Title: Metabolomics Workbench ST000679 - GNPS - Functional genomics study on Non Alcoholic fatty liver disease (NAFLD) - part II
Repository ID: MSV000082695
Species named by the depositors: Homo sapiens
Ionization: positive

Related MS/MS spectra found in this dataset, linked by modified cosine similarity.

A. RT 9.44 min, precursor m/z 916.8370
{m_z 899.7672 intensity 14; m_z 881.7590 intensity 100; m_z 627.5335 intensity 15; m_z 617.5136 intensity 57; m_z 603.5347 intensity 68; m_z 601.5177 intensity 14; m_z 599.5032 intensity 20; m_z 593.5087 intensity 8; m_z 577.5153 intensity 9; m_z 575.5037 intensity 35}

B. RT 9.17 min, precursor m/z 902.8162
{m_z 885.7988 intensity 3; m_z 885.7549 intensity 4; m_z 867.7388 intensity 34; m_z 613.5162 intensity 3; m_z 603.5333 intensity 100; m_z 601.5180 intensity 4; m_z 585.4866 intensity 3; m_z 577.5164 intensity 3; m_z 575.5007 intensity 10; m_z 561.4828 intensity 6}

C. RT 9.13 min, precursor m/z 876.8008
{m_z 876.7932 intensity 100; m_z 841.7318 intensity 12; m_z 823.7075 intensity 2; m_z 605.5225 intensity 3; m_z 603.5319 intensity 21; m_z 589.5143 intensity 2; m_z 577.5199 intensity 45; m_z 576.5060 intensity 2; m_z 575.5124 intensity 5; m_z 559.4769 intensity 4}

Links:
B to A: +14.0209, +CH2
C to B: +26.0153, +C2H2

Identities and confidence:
A: Lipid: TG 55:3 (C58H106O6, [M+NH4]+). Sum composition; the individual chains are not resolved.
B: [M+NH4]+ of TG 54:3, C57H104O6 (rule-based lipid annotation). Only the total of carbons and double bonds is known.
C: Assigned ions: 603.5319 C39H71O4+, 577.5199 C37H69O4+. Level 3: TG 52:2 | C55H102O6 | [M+NH4]+.
